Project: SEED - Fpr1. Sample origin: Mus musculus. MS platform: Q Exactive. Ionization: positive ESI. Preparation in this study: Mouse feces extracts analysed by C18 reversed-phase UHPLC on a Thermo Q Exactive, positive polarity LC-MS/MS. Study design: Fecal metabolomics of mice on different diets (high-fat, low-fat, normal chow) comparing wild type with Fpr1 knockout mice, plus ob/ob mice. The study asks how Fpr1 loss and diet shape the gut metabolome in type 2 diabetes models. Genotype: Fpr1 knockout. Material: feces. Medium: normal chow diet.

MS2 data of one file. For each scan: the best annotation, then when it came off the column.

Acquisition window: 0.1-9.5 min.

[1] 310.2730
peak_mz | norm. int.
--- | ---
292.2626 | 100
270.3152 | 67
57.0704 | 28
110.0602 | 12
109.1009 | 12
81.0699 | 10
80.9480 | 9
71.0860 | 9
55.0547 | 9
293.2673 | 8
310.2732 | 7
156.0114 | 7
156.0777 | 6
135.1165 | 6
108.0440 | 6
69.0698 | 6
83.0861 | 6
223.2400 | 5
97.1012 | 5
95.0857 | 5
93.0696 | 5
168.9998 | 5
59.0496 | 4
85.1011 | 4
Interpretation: The ion is C19H36NO2+. Estimated probability 0.98. It comes off at 7.0 min.
Assigned peaks: m/z 55.0547 C4H7+ | m/z 57.0704 C4H9+ | m/z 59.0496 C3H7O+ | m/z 69.0698 C5H9+ | m/z 71.0860 C5H11+ | m/z 81.0699 C6H9+ | m/z 83.0861 C6H11+ | m/z 85.1011 C6H13+ | m/z 93.0696 C7H9+ | m/z 95.0857 C7H11+ | m/z 97.1012 C7H13+ | m/z 108.0440 C6H6NO+ | m/z 109.1009 C8H13+ | m/z 110.0602 C6H8NO+ | m/z 135.1165 C10H15+ | m/z 292.2626 C19H34NO+ loss of H2O | m/z 310.2732 C19H36NO2+ (precursor)

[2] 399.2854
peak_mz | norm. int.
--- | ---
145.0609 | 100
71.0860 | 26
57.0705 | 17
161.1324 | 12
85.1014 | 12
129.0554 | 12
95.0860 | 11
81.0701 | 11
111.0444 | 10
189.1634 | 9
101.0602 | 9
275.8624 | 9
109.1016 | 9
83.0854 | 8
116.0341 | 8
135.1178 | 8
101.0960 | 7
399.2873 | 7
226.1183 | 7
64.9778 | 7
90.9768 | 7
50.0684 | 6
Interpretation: The ion is C21H39N2O5+. Another ion of the same compound would help confirm this. Estimated probability 0.90. It comes off at 6.0 min.
Assigned peaks: m/z 57.0705 C4H9+ | m/z 71.0860 C5H11+ | m/z 81.0701 C6H9+ | m/z 83.0854 C6H11+ | m/z 85.1014 C6H13+ | m/z 95.0860 C7H11+ | m/z 101.0602 C5H9O2+ | m/z 101.0960 C6H13O+ | m/z 109.1016 C8H13+ | m/z 111.0444 C6H7O2+ | m/z 116.0341 C4H6NO3+ | m/z 129.0554 C6H9O3+ | m/z 135.1178 C10H15+ | m/z 145.0609 C5H9N2O3+ | m/z 161.1324 C12H17+ | m/z 189.1634 C14H21+ | m/z 399.2873 C21H39N2O5+ (precursor)

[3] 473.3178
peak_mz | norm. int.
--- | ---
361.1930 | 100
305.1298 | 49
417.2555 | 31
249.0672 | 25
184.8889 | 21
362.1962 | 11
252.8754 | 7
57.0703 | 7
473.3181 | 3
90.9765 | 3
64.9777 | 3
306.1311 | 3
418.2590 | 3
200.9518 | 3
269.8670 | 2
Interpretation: C29H46O3P+; most likely C29H45O3P as [M+H]+. No structure assigned. Class: Benzene and substituted derivatives. Estimated probability 0.92. It comes off at 8.9 min.
Structure candidates for C29H45O3P [M+H]+, most likely first: CC(C)(C)c1ccc(OP(C)(=O)Oc2ccc(C(C)(C)C)cc2C(C)(C)C)c(C(C)(C)C)c1: 25% | bis(2,4-ditert-butylphenyl) methyl phosphite, COP(Oc1ccc(C(C)(C)C)cc1C(C)(C)C)Oc1ccc(C(C)(C)C)cc1C(C)(C)C: 14% | Cc1cc(C(C)(C)C)c(OP(O)Oc2ccc(C(C)(C)C)cc2C(C)(C)C)c(C(C)(C)C)c1: 11% | other: 50%
Assigned peaks: m/z 57.0703 C4H9+ | m/z 249.0672 C13H14O3P+ | m/z 305.1298 C17H22O3P+ | m/z 361.1930 C21H30O3P+ | m/z 417.2555 C25H38O3P+ loss of C4H8 | m/z 473.3181 C29H46O3P+ (precursor)

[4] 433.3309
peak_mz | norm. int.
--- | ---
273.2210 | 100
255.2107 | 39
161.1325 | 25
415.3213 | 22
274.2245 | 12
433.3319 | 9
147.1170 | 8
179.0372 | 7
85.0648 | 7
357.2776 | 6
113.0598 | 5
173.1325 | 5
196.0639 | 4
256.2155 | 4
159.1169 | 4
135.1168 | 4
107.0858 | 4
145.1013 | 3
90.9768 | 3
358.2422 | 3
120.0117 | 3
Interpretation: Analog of Tigogenin (CC1CCC2(OC1)OC1CC3C4CCC5CC(O)CCC5(C)C4CCC3(C)C1C2C); mass difference +15.9949, +O. That gives C27H44O4 ([M+H]+). The scaffold is a hypothesis. It comes off at 6.7 min.
Assigned peaks: m/z 85.0648 C5H9O+ | m/z 107.0858 C8H11+ | m/z 135.1168 C10H15+ | m/z 145.1013 C11H13+ | m/z 147.1170 C11H15+ | m/z 159.1169 C12H15+ | m/z 161.1325 C12H17+ | m/z 173.1325 C13H17+ | m/z 255.2107 C19H27+ | m/z 273.2210 C19H29O+ | m/z 433.3319 C27H45O4+ (precursor)

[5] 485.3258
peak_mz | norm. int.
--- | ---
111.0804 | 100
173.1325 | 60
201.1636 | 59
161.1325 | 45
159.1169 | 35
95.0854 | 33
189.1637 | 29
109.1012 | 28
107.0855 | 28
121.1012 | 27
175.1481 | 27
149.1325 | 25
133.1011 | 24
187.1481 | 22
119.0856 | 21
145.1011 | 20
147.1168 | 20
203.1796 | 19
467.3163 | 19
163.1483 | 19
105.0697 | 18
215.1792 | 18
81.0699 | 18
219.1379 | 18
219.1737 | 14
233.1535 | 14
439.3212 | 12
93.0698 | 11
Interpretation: The ion is C30H45O5+. Class: Prenol lipids. Estimated probability 1.00. It comes off at 4.6 min.
Assigned peaks: m/z 81.0699 C6H9+ | m/z 93.0698 C7H9+ | m/z 95.0854 C7H11+ | m/z 105.0697 C8H9+ | m/z 107.0855 C8H11+ | m/z 109.1012 C8H13+ | m/z 111.0804 C7H11O+ | m/z 119.0856 C9H11+ | m/z 121.1012 C9H13+ | m/z 133.1011 C10H13+ | m/z 145.1011 C11H13+ | m/z 147.1168 C11H15+ | m/z 149.1325 C11H17+ | m/z 159.1169 C12H15+ | m/z 161.1325 C12H17+ | m/z 163.1483 C12H19+ | m/z 173.1325 C13H17+ | m/z 175.1481 C13H19+ | m/z 187.1481 C14H19+ | m/z 189.1637 C14H21+ | m/z 201.1636 C15H21+ | m/z 203.1796 C15H23+ | m/z 215.1792 C16H23+ | m/z 219.1379 C14H19O2+ | m/z 219.1737 C15H23O+ | m/z 233.1535 C15H21O2+ | m/z 439.3212 C29H43O3+ loss of CH2O2 | m/z 467.3163 C30H43O4+ loss of H2O

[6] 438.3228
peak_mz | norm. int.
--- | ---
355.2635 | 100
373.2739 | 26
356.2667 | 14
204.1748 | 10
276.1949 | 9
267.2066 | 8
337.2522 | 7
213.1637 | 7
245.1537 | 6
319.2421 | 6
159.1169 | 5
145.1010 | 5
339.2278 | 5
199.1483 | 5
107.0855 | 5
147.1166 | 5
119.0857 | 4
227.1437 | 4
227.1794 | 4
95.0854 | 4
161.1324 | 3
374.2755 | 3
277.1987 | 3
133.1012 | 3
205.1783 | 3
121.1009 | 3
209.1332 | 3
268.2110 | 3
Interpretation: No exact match. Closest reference: Cygnocholic acid, CC(CCC(=O)O)C1CC(O)C2C3C(O)CC4CC(O)CCC4(C)C3CCC12C ([M+H]+ 409.2949), shifted by +29.0265 (+CH3N). Ion C25H44NO5+, neutral C25H43NO5. The scaffold is a hypothesis. It comes off at 5.0 min.
Assigned peaks: m/z 95.0854 C7H11+ | m/z 107.0855 C8H11+ | m/z 119.0857 C9H11+ | m/z 121.1009 C9H13+ | m/z 133.1012 C10H13+ | m/z 145.1010 C11H13+ | m/z 147.1166 C11H15+ | m/z 159.1169 C12H15+ | m/z 161.1324 C12H17+ | m/z 199.1483 C15H19+ | m/z 204.1748 C14H22N+ | m/z 213.1637 C16H21+ | m/z 227.1794 C17H23+ | m/z 276.1949 C17H26NO2+ | m/z 319.2421 C24H31+ | m/z 337.2522 C24H33O+ | m/z 355.2635 C24H35O2+ loss of CH9NO3 | m/z 373.2739 C24H37O3+ loss of CH7NO2

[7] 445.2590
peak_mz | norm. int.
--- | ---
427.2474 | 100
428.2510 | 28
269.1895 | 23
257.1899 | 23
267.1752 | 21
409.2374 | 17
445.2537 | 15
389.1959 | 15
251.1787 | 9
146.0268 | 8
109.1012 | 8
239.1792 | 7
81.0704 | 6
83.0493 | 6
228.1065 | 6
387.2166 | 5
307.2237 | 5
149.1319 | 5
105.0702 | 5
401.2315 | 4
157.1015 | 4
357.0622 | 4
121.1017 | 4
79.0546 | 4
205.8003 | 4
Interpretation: Best ion formula, uncertain: C26H37O6+. Estimated probability 0.55. It comes off at 4.8 min.
Assigned peaks: m/z 81.0704 C6H9+ | m/z 83.0493 C5H7O+ | m/z 105.0702 C8H9+ | m/z 109.1012 C8H13+ | m/z 121.1017 C9H13+ | m/z 149.1319 C11H17+ | m/z 157.1015 C12H13+ | m/z 239.1792 C18H23+ | m/z 251.1787 C19H23+ | m/z 257.1899 C18H25O+ | m/z 267.1752 C19H23O+ | m/z 269.1895 C19H25O+ | m/z 387.2166 C23H31O5+ loss of C3H6O | m/z 389.1959 C22H29O6+ loss of C4H8 | m/z 401.2315 C24H33O5+ loss of C2H4O | m/z 409.2374 C26H33O4+ loss of 2 H2O | m/z 427.2474 C26H35O5+ loss of H2O | m/z 445.2537 C26H37O6+ (precursor)

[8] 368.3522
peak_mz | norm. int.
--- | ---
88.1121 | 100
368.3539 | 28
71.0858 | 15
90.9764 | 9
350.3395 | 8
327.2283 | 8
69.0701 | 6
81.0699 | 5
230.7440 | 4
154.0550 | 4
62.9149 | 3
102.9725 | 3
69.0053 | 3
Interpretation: C23H46NO2+; most likely C23H45NO2 as [M+H]+. No structure assigned. Estimated probability 0.92. It comes off at 7.2 min.
Assigned peaks: m/z 69.0701 C5H9+ | m/z 71.0858 C5H11+ | m/z 81.0699 C6H9+ | m/z 88.1121 C5H14N+ | m/z 368.3539 C23H46NO2+ (precursor)

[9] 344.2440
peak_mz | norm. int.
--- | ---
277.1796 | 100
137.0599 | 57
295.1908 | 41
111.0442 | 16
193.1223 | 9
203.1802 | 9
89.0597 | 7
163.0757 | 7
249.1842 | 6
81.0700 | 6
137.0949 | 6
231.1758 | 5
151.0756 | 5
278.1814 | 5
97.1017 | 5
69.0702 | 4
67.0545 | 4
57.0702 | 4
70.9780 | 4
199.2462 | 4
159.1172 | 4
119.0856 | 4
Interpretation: C18H34NO5+; most likely C18H30O5 as [M+NH4]+. No structure assigned. Estimated probability 0.94. It comes off at 5.9 min.
Structure candidates for C18H30O5 [M+NH4]+, most likely first: 11-(2-methoxy-3,4-dimethyl-5-oxofuran-2-yl)undecanoic acid, COC1(CCCCCCCCCCC(=O)O)OC(=O)C(C)=C1C: 21% | COC(=O)CCCCCCCCCCC1(O)OC(=O)C(C)=C1C: 5% | methyl 13-oxo-13-(2-oxooxolan-3-yl)tridecanoate, COC(=O)CCCCCCCCCCCC(=O)C1CCOC1=O: 4% | other: 70%
Assigned peaks: m/z 57.0702 C4H9+ | m/z 67.0545 C5H7+ | m/z 69.0702 C5H9+ | m/z 81.0700 C6H9+ | m/z 97.1017 C7H13+ | m/z 111.0442 C6H7O2+ | m/z 137.0599 C8H9O2+ | m/z 151.0756 C9H11O2+ | m/z 159.1172 C12H15+ | m/z 163.0757 C10H11O2+ | m/z 203.1802 C15H23+ | m/z 249.1842 C16H25O2+ loss of C2H9NO3 | m/z 277.1796 C17H25O3+ loss of CH9NO2 | m/z 295.1908 C17H27O4+ loss of CH7NO

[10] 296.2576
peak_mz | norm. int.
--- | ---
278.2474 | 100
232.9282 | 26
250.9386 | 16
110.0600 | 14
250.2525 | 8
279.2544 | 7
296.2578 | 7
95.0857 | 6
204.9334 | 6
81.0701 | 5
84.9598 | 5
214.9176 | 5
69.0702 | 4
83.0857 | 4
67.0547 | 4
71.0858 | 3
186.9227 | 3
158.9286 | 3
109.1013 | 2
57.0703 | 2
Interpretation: The ion is C18H34NO2+. Estimated probability 0.99. It comes off at 6.7 min.
Assigned peaks: m/z 81.0701 C6H9+ | m/z 95.0857 C7H11+ | m/z 110.0600 C6H8NO+ | m/z 250.2525 C17H32N+ loss of CH2O2 | m/z 278.2474 C18H32NO+ loss of H2O | m/z 296.2578 C18H34NO2+ (precursor)

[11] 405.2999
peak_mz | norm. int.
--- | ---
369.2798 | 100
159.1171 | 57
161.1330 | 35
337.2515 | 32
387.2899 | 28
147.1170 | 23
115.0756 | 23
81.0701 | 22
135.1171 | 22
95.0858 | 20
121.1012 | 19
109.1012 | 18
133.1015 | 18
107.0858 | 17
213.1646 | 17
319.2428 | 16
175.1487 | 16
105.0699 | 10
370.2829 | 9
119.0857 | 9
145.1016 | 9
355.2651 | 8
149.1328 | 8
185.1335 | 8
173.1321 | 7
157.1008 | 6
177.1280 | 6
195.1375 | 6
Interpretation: The ion is C25H41O4+. Class: Steroids and steroid derivatives. Estimated probability 1.00. It comes off at 5.3 min.
Assigned peaks: m/z 81.0701 C6H9+ | m/z 95.0858 C7H11+ | m/z 105.0699 C8H9+ | m/z 107.0858 C8H11+ | m/z 109.1012 C8H13+ | m/z 115.0756 C6H11O2+ | m/z 119.0857 C9H11+ | m/z 121.1012 C9H13+ | m/z 133.1015 C10H13+ | m/z 135.1171 C10H15+ | m/z 145.1016 C11H13+ | m/z 147.1170 C11H15+ | m/z 149.1328 C11H17+ | m/z 157.1008 C12H13+ | m/z 159.1171 C12H15+ | m/z 161.1330 C12H17+ | m/z 173.1321 C13H17+ | m/z 175.1487 C13H19+ | m/z 177.1280 C12H17O+ | m/z 185.1335 C14H17+ | m/z 195.1375 C12H19O2+ | m/z 213.1646 C16H21+ | m/z 319.2428 C24H31+ loss of CH10O4 | m/z 337.2515 C24H33O+ loss of CH8O3 | m/z 369.2798 C25H37O2+ loss of 2 H2O | m/z 387.2899 C25H39O3+ loss of H2O

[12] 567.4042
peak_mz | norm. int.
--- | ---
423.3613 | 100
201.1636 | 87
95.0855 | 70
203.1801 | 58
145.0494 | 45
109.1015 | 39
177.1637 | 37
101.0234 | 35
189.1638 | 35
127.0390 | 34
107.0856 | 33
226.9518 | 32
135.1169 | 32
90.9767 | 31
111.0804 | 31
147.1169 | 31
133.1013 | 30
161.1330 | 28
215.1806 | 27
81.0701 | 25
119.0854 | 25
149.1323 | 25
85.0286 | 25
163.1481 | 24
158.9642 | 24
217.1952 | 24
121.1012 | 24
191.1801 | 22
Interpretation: The ion is C36H55O5+. Class: Prenol lipids. Estimated probability 0.97. It comes off at 7.6 min.
Assigned peaks: m/z 81.0701 C6H9+ | m/z 85.0286 C4H5O2+ | m/z 95.0855 C7H11+ | m/z 101.0234 C4H5O3+ | m/z 107.0856 C8H11+ | m/z 109.1015 C8H13+ | m/z 111.0804 C7H11O+ | m/z 119.0854 C9H11+ | m/z 121.1012 C9H13+ | m/z 127.0390 C6H7O3+ | m/z 133.1013 C10H13+ | m/z 135.1169 C10H15+ | m/z 145.0494 C6H9O4+ | m/z 147.1169 C11H15+ | m/z 149.1323 C11H17+ | m/z 161.1330 C12H17+ | m/z 163.1481 C12H19+ | m/z 177.1637 C13H21+ | m/z 189.1638 C14H21+ | m/z 191.1801 C14H23+ | m/z 201.1636 C15H21+ | m/z 203.1801 C15H23+ | m/z 217.1952 C16H25+ | m/z 423.3613 C30H47O+

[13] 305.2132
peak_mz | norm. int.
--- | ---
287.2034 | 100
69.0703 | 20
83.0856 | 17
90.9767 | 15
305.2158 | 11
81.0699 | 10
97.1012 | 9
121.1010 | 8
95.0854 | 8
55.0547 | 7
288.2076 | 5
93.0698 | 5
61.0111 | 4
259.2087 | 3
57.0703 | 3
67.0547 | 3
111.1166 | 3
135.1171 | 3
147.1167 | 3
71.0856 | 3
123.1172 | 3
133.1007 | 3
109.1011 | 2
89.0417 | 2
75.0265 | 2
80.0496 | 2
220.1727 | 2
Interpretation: C16H33O3S+; most likely C16H32O3S as [M+H]+. No structure assigned. Estimated probability 0.96. It comes off at 5.5 min.
Assigned peaks: m/z 55.0547 C4H7+ | m/z 69.0703 C5H9+ | m/z 81.0699 C6H9+ | m/z 83.0856 C6H11+ | m/z 93.0698 C7H9+ | m/z 95.0854 C7H11+ | m/z 97.1012 C7H13+ | m/z 121.1010 C9H13+ | m/z 287.2034 C16H31O2S+ loss of H2O | m/z 305.2158 C16H33O3S+ (precursor)

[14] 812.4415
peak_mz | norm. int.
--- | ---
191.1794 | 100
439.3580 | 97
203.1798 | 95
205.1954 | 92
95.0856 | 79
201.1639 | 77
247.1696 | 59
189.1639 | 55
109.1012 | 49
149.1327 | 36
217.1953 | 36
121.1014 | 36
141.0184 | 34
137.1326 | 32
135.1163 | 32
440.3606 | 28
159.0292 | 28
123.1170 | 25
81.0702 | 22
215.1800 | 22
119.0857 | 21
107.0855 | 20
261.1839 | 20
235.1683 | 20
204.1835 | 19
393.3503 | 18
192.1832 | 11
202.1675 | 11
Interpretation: C41H66NO15+; most likely C41H62O15 as [M+NH4]+. No structure assigned. Class: Prenol lipids. Estimated probability 0.94. It comes off at 5.8 min.
Structure candidates for C41H62O15 [M+NH4]+, most likely first: Betavulgaroside IV, CC1(C)CCC2(C(=O)O)CCC3(C)C(=CCC4C5(C)CCC(OC6OC(C(=O)O)C(O)C(OC(OCC(=O)O)C(O)C(=O)O)C6O)C(C)(C)C5CCC43C)C2C1: 43% | CC1C(OC2OC(C(=O)O)C(O)C(O)C2OC2OC(C(=O)O)C(O)C(O)C2O)CCC2(C)C1CCC1(C)C2CC=C2C3CC(C)(C(=O)O)CCC3(C)CCC21C: 7% | other: 50%
Assigned peaks: m/z 81.0702 C6H9+ | m/z 95.0856 C7H11+ | m/z 107.0855 C8H11+ | m/z 109.1012 C8H13+ | m/z 119.0857 C9H11+ | m/z 121.1014 C9H13+ | m/z 123.1170 C9H15+ | m/z 135.1163 C10H15+ | m/z 137.1326 C10H17+ | m/z 141.0184 C6H5O4+ | m/z 149.1327 C11H17+ | m/z 159.0292 C6H7O5+ | m/z 189.1639 C14H21+ | m/z 191.1794 C14H23+ | m/z 201.1639 C15H21+ | m/z 203.1798 C15H23+ | m/z 205.1954 C15H25+ | m/z 215.1800 C16H23+ | m/z 217.1953 C16H25+ | m/z 235.1683 C15H23O2+ | m/z 247.1696 C16H23O2+ | m/z 261.1839 C17H25O2+ | m/z 393.3503 C29H45+ | m/z 439.3580 C30H47O2+

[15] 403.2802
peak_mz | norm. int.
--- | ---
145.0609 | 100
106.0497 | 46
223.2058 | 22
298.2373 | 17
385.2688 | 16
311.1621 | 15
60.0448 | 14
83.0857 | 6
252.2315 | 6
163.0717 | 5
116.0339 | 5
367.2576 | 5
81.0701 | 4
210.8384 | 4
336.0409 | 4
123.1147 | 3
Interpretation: C20H39N2O6+; most likely C20H38N2O6 as [M+H]+. No structure assigned. Estimated probability 0.98. It comes off at 5.7 min.
Structure candidates for C20H38N2O6 [M+H]+, most likely first: CC(C)CCCCCCCCCC(O)CC(=O)NCC(=O)NC(CO)C(=O)O (in silico): 12% | CCCCCCCCCCCCC(O)CC(=O)NCC(=O)NC(CO)C(=O)O (in silico): 6% | other: 82%
Assigned peaks: m/z 60.0448 C2H6NO+ | m/z 81.0701 C6H9+ | m/z 83.0857 C6H11+ | m/z 106.0497 C3H8NO3+ | m/z 116.0339 C4H6NO3+ | m/z 145.0609 C5H9N2O3+ | m/z 163.0717 C5H11N2O4+ | m/z 223.2058 C15H27O+ | m/z 252.2315 C16H30NO+ | m/z 298.2373 C17H32NO3+ | m/z 367.2576 C20H35N2O4+ loss of 2 H2O | m/z 385.2688 C20H37N2O5+ loss of H2O

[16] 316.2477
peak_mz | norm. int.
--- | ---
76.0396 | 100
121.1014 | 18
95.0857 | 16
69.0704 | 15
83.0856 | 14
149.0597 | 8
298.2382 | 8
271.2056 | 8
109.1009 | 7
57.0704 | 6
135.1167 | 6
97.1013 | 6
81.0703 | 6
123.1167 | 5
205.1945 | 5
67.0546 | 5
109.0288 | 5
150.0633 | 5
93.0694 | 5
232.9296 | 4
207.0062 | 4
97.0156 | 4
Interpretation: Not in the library, but it fragments like 3-hydroxytetradecanoyl glycine (CCCCCCCCCCCC(O)CC(=O)NCC(=O)O) offset by +14.0157 = +CH2. Ion C17H34NO4+, neutral C17H33NO4. Most simply one more CH2 (methylated form or homolog), position undetermined. The formula is firmer than the structure. It comes off at 6.1 min.
Assigned peaks: m/z 57.0704 C4H9+ | m/z 67.0546 C5H7+ | m/z 69.0704 C5H9+ | m/z 76.0396 C2H6NO2+ | m/z 81.0703 C6H9+ | m/z 83.0856 C6H11+ | m/z 93.0694 C7H9+ | m/z 95.0857 C7H11+ | m/z 97.1013 C7H13+ | m/z 109.1009 C8H13+ | m/z 121.1014 C9H13+ | m/z 123.1167 C9H15+ | m/z 135.1167 C10H15+ | m/z 205.1945 C15H25+ | m/z 298.2382 C17H32NO3+ loss of H2O

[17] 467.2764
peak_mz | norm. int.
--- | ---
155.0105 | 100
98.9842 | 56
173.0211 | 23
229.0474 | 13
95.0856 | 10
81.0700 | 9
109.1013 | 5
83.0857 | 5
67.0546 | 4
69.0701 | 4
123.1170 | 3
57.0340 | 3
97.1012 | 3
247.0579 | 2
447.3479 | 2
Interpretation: The ion is C22H44O8P+. Estimated probability 0.99. It comes off at 6.1 min.
Assigned peaks: m/z 67.0546 C5H7+ | m/z 81.0700 C6H9+ | m/z 83.0857 C6H11+ | m/z 95.0856 C7H11+ | m/z 98.9842 H4O4P+ | m/z 109.1013 C8H13+ | m/z 155.0105 C3H8O5P+ | m/z 173.0211 C3H10O6P+ | m/z 229.0474 C6H14O7P+

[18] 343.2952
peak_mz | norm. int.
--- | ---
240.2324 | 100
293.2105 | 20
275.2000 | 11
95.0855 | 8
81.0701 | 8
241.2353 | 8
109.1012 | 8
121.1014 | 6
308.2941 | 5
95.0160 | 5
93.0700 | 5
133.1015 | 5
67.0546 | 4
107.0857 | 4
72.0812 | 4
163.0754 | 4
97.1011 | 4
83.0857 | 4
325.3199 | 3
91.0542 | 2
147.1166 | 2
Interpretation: The ion is C19H39N2O3+. Class: Carboxylic acids and derivatives. Estimated probability 1.00. It comes off at 4.9 min.
Assigned peaks: m/z 67.0546 C5H7+ | m/z 72.0812 C4H10N+ | m/z 81.0701 C6H9+ | m/z 93.0700 C7H9+ | m/z 95.0855 C7H11+ | m/z 107.0857 C8H11+ | m/z 109.1012 C8H13+ | m/z 121.1014 C9H13+ | m/z 133.1015 C10H13+ | m/z 240.2324 C15H30NO+

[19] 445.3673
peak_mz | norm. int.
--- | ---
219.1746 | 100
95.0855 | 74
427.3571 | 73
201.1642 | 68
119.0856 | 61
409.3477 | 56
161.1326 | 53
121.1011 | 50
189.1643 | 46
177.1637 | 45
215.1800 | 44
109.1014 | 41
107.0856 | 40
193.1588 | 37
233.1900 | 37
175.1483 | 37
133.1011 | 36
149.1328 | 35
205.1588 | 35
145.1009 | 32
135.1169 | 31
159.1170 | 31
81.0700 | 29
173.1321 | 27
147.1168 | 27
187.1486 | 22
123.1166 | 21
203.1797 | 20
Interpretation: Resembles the [M+H-H2O]+ spectrum of 5beta-Cholestane-3alpha,7alpha,26-triol (CC(CO)CCCC(C)C1CCC2C3C(O)CC4CC(O)CCC4(C)C3CCC12C, m/z 403.3571); the precursor differs by +C2H2O. Ion formula C29H49O3+. The link is tentative. It comes off at 6.0 min.
Assigned peaks: m/z 95.0855 C7H11+ | m/z 107.0856 C8H11+ | m/z 109.1014 C8H13+ | m/z 119.0856 C9H11+ | m/z 121.1011 C9H13+ | m/z 123.1166 C9H15+ | m/z 133.1011 C10H13+ | m/z 135.1169 C10H15+ | m/z 145.1009 C11H13+ | m/z 147.1168 C11H15+ | m/z 149.1328 C11H17+ | m/z 159.1170 C12H15+ | m/z 161.1326 C12H17+ | m/z 173.1321 C13H17+ | m/z 175.1483 C13H19+ | m/z 177.1637 C13H21+ | m/z 187.1486 C14H19+ | m/z 189.1643 C14H21+ | m/z 193.1588 C13H21O+ | m/z 201.1642 C15H21+ | m/z 203.1797 C15H23+ | m/z 205.1588 C14H21O+ | m/z 215.1800 C16H23+ | m/z 219.1746 C15H23O+ | m/z 233.1900 C16H25O+ | m/z 409.3477 C29H45O+ loss of 2 H2O | m/z 427.3571 C29H47O2+ loss of H2O
